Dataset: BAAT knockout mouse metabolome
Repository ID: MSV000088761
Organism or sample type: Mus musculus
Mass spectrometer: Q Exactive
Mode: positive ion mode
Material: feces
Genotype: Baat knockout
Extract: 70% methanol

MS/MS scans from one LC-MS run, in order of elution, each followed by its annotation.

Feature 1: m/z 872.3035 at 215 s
177.055 100 C10H9O3+
145.028 43 C9H5O2+
309.096 29 C15H17O7+
117.033 13 C8H5O+
97.028 11 C5H5O2+
69.034 8 C4H5O+
441.141 6
115.039 5 C5H7O3+
149.059 4
85.028 3
70.065 3
89.038 2
57.034 2
758.267 2
633.463 2
55.018 2
73.028 2
179.921 1
Annotation: C35H54NO24+; most likely C35H50O24 as [M+NH4]+. No structure assigned. Class: Cinnamic acids and derivatives.

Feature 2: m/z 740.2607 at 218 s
177.055 100 C10H9O3+
145.028 48 C9H5O2+
309.097 37 C15H17O7+
117.033 11 C8H5O+
97.028 8 C5H5O2+
441.139 6 C20H25O11+
69.033 5 C4H5O+
70.065 4
149.060 4
85.028 3
115.039 3
86.096 2
73.028 2
369.928 2
89.038 2
71.013 2
681.095 2
431.490 2
310.098 2
84.044 2
240.055 2
57.034 2
Annotation: C30H46NO20+; most likely C30H42O20 as [M+NH4]+. No structure assigned. Class: Cinnamic acids and derivatives.
Ranked candidates for C30H42O20 [M+NH4]+: COc1cc(C=CC(=O)OCC2OC(OC3C(O)COC(OC4COC(OC5COC(O)C(O)C5O)C(O)C4O)C3O)C(O)C2O)ccc1O 9%; COc1cc(C=CC(=O)OCC2OC(OC3C(O)COC(OC4COC(O)C(O)C4O)C3O)C(OC3OCC(O)C(O)C3O)C2O)ccc1O 7%; COc1cc(C=CC(=O)OCC2OC(OC3C(OC4OCC(O)C(O)C4O)COC(OC(CO)C(O)C(O)C=O)C3O)C(O)C2O)ccc1O 4%; not listed 80%

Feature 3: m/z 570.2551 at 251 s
249.112 100 C14H17O4+
159.080 14 C11H11O+
70.065 12
187.076 11 C12H11O2+
213.123 9
267.123 9 C14H19O5+
86.096 7
204.077 5
131.085 5 C10H11+
129.070 5 C10H9+
189.091 4 C12H13O2+
251.128 4 C14H19O4+
91.054 4
84.080 3
231.101 3
57.034 3
201.092 2
219.101 2
221.117 2
161.095 2
145.065 2
73.028 2
Annotation: Composition C27H40NO12+; not identified further. Class: Lignan glycosides.

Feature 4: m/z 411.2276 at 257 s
180.102 100 C10H14NO2+
411.228 86 C24H31N2O4+ (precursor)
146.060 41 C9H8NO+
72.081 29 C4H10N+
138.091 27 C8H12NO+
130.065 26 C9H8N+
107.049 17 C7H7O+
274.144 17 C16H20NO3+
188.071 16 C11H10NO2+
120.081 16 C8H10N+
81.070 15 C6H9+
70.065 15 C4H8N+
148.113 14 C10H14N+
206.153 12 C13H20NO+
93.070 11 C7H9+
84.081 11 C5H10N+
105.070 10 C8H9+
95.049 10 C6H7O+
133.101 10 C10H13+
131.085 9 C10H11+
393.218 9 C24H29N2O3+ (H2O lost)
147.117 8 C11H15+
Annotation: C24H31N2O4+; most likely C24H30N2O4 as [M+H]+. No structure assigned.
Ranked candidates for C24H30N2O4 [M+H]+: 1-N,4-N-bis(2-phenoxyethyl)cyclohexane-1,4-dicarboxamide, O=C(NCCOc1ccccc1)C1CCC(C(=O)NCCOc2ccccc2)CC1 35%; not listed 65%

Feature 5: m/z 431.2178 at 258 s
72.081 100 C4H10N+
137.060 73 C8H9O2+
123.044 51 C7H7O2+
236.128 44 C13H18NO3+
250.144 43 C14H20NO3+
431.218 43 C23H31N2O6+ (precursor)
86.096 31 C5H12N+
253.155 28 C13H21N2O3+
267.170 26 C14H23N2O3+
165.055 20 C9H9O3+
273.124 13 C15H17N2O3+
70.065 13 C4H8N+
84.081 12 C5H10N+
159.091 8 C10H11N2+
179.071 8 C10H11O3+
81.070 6 C6H9+
116.071 6 C5H10NO2+
299.714 6
149.849 6
67.054 5 C5H7+
55.054 5 C4H7+
77.881 5
Annotation: C23H31N2O6+; most likely C23H30N2O6 as [M+H]+. No structure assigned. Class: Phenols.
Ranked candidates for C23H30N2O6 [M+H]+: COc1cc(CCC(=O)NCCCCNC(=O)CCc2ccc(O)c(O)c2)ccc1O (in silico) 20%; COc1ccc(CCC(=O)NCCCCNC(=O)CCc2ccc(O)c(O)c2)cc1O (in silico) 3%; not listed 77%

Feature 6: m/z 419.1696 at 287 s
401.159 100 C22H25O7+ (H2O lost)
71.086 99 C5H11+
149.023 86 C8H5O3+
219.101 56 C13H15O3+
85.101 54 C6H13+
57.070 53 C4H9+
231.102 44 C14H15O3+
183.065 33 C9H11O4+
217.086 25 C13H13O3+
95.049 24 C6H7O+
218.094 22 C13H14O3+•
170.073 22 C12H10O+•
159.080 20 C11H11O+
187.075 18 C12H11O2+
369.133 18 C21H21O6+ (CH6O2 lost)
216.078 16 C13H12O3+•
123.044 16 C7H7O2+
203.070 15 C12H11O3+
128.062 11 C10H8+•
141.070 10 C11H9+
337.108 10 C20H17O5+ (C2H10O3 lost)
171.080 9 C12H11O+
Annotation: C22H27O8+; most likely C22H26O8 as [M+H]+. No structure assigned.
Ranked candidates for C22H26O8 [M+H]+: syringaresinol, COc1cc(C2OCC3C(c4cc(OC)c(O)c(OC)c4)OCC23)cc(OC)c1O 17%; COc1cc2c(c(OC)c1O)C1c3c(cc(OC)c(O)c3OC)OCC(C2)C1CO 9%; COc1cc2c(c(OC)c1O)OCC1Cc3cc(OC)c(O)c(OC)c3C2C1CO 7%; not listed 67%

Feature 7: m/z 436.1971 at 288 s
401.159 100 C22H25O7+ (H2O + NH3 lost)
219.102 31 C13H15O3+
231.101 23 C14H15O3+
183.066 16 C9H11O4+
187.076 15 C12H11O2+
123.044 13 C7H7O2+
217.086 12 C13H13O3+
419.168 12
218.094 11 C13H14O3+•
170.073 11 C12H10O+•
216.077 11 C13H12O3+•
178.049 10 C9H8NO3+
131.086 9 C10H11+
58.065 9
311.136 9
91.054 8 C7H7+
203.070 8 C12H11O3+
81.070 8 C6H9+
159.080 8 C11H11O+
109.101 8 C8H13+
238.071 7 C11H12NO5+
55.054 7 C4H7+
Annotation: C22H30NO8+; most likely C22H26O8 as [M+NH4]+. No structure assigned.

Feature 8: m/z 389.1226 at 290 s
371.112 100 C20H19O7+ (H2O lost)
149.060 82 C9H9O2+
161.060 72 C10H9O2+
371.257 68
353.246 56
311.091 47 C18H15O5+ (C2H6O3 lost)
203.070 37 C12H11O3+
195.065 33 C10H11O4+
181.049 33 C9H9O4+
81.070 28 C6H9+
95.085 26 C7H11+
121.065 26 C8H9O+
211.148 26 C16H19+
93.070 25 C7H9+
252.187 24
79.054 24 C6H7+
285.113 21 C17H17O4+
95.049 21 C6H7O+
107.086 20 C8H11+
105.070 19 C8H9+
335.237 17
159.117 17 C12H15+
Annotation: Composition C20H21O8+; not identified further. Another ion of the same compound would help confirm this.

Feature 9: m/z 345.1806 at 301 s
70.065 100 C4H8N+
202.123 27 C13H16NO+
230.117 21 C14H16NO2+
81.070 12 C6H9+
105.070 11 C8H9+
67.054 7 C5H7+
82.065 6 C5H8N+
95.085 6 C7H11+
291.196 6
308.258 6
109.101 5 C8H13+
309.260 5
69.070 4 C5H9+
119.085 4 C9H11+
85.065 4 C5H9O+
93.070 4 C7H9+
55.055 4
57.070 4
79.054 4
123.081 4
131.086 3
107.086 3
Annotation: C19H25N2O4+; most likely C19H24N2O4 as [M+H]+. No structure assigned.
Ranked candidates for C19H24N2O4 [M+H]+: O=C(O)C1CCCN1C(=O)C1CCCN1C(=O)CCc1ccccc1 (in silico) 15%; not listed 85%

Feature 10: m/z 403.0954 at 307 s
228.048 100 C13H10NOS+
274.053 16 C14H12NO3S+
403.095 15 C19H19N2O6S+ (precursor)
182.060 7 C12H8NO+
256.042 5 C14H10NO2S+
194.060 4 C13H8NO+
93.070 3
166.065 3
81.070 3
154.065 2
357.090 2
55.054 2
167.072 2
95.085 2
121.101 2
91.066 2
200.054 2
72.080 2
91.054 2
67.054 2
227.038 2
109.101 2
Annotation: Ion formula probably C19H19N2O6S+.

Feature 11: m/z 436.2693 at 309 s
124.039 100 C6H6NO2+
67.054 13 C5H7+
173.117 11 C9H17O3+
109.101 11 C8H13+
81.070 9 C6H9+
58.065 8 C3H8N+
55.054 6 C4H7+
79.054 4
178.050 4
436.264 3
95.085 3
57.034 3
80.049 3
93.070 3
155.107 3
107.086 3
97.101 3
123.117 2
122.060 2
150.055 2
91.063 2
83.085 2
Annotation: Formula C24H37NO6 ([M+H]+), rings plus double bonds: 7. No structure assigned.

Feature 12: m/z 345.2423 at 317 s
327.231 100 C22H31O2+ (H2O lost)
253.195 47
159.117 41 C12H15+
93.070 33 C7H9+
81.070 33 C6H9+
105.070 29 C8H9+
345.242 28 C22H33O3+ (precursor)
121.101 28 C9H13+
145.101 27 C11H13+
147.117 26 C11H15+
95.086 25 C7H11+
107.085 25 C8H11+
119.085 25 C9H11+
133.101 23 C10H13+
161.132 21 C12H17+
131.085 20 C10H11+
271.205 18
109.101 18 C8H13+
67.054 17 C5H7+
79.054 17 C6H7+
173.132 17 C13H17+
157.101 16 C12H13+
Annotation: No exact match. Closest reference: Deoxycholic acid, CC(CCC(=O)O)C1CCC2C3CCC4CC(O)CCC4(C)C3CC(O)C12C ([M+H-H2O]+ 375.2894), shifted by -30.0470 (-C2H6). That gives C22H33O3+. Treat the relationship as a lead only.
